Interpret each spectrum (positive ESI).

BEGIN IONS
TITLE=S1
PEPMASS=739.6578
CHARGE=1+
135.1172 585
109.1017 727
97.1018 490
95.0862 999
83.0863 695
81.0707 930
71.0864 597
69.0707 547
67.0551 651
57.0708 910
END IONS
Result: Composition C44H87N2O6+; not identified further. This ion alone may not settle the call. Confidence 0.98. Retention 982 s. CE 27.5.
Assigned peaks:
- m/z 57.0708 C4H9+
- m/z 67.0551 C5H7+
- m/z 69.0707 C5H9+
- m/z 71.0864 C5H11+
- m/z 81.0707 C6H9+
- m/z 83.0863 C6H11+
- m/z 95.0862 C7H11+
- m/z 97.1018 C7H13+
- m/z 109.1017 C8H13+

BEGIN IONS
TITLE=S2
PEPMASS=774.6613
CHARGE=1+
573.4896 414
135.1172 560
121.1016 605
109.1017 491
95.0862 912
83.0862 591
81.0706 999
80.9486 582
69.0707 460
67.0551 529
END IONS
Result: Composition C48H88NO6+; not identified further. Confidence 0.91. Retention 968 s. CE 27.5.
Assigned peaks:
- m/z 67.0551 C5H7+
- m/z 69.0707 C5H9+
- m/z 81.0706 C6H9+
- m/z 83.0862 C6H11+
- m/z 95.0862 C7H11+
- m/z 109.1017 C8H13+
- m/z 573.4896 C37H65O4+

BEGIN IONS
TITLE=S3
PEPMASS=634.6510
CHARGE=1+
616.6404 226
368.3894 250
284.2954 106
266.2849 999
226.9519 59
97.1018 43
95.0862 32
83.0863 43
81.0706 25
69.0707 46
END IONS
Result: Composition C42H84NO2+; not identified further. Confidence 1.00. Retention 994 s. CE 27.5.
Assigned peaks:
- m/z 69.0707 C5H9+
- m/z 83.0863 C6H11+
- m/z 97.1018 C7H13+
- m/z 266.2849 C18H36N+
- m/z 284.2954 C18H38NO+
- m/z 368.3894 C24H50NO+
- m/z 616.6404 C42H82NO+ loss of H2O

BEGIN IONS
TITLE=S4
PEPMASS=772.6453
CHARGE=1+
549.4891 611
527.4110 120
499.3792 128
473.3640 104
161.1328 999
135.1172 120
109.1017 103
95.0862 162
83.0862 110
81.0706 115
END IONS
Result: Composition C46H87NNaO6+; not identified further. This ion alone may not settle the call. Confidence 0.92. Retention 975 s. CE 27.5.
Assigned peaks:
- m/z 81.0706 C6H9+
- m/z 83.0862 C6H11+
- m/z 95.0862 C7H11+
- m/z 109.1017 C8H13+
- m/z 161.1328 C12H17+
- m/z 473.3640 C28H50NaO4+
- m/z 499.3792 C30H52NaO4+
- m/z 527.4110 C32H56NaO4+

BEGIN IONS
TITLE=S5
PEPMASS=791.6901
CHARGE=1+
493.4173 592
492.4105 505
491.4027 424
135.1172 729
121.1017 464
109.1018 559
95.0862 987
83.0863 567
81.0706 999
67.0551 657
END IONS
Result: Composition C48H91N2O6+; not identified further. This ion alone may not settle the call. Confidence 0.95. Retention 988 s. CE 27.5.
Assigned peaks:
- m/z 67.0551 C5H7+
- m/z 81.0706 C6H9+
- m/z 83.0863 C6H11+
- m/z 95.0862 C7H11+
- m/z 109.1018 C8H13+

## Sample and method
Species: Homo sapiens
Acquired on: Thermo Q Exactive Orbitrap
Run details: clinical group: healthy; material: adipose tissue; extract: hexane phase (neutral lipids); sample source: Gluteal WAT; chromatography: Reversed phase; Thermo Accucore C18 (150 x 2.1mm,2.6um); extraction phase: HEX
Project: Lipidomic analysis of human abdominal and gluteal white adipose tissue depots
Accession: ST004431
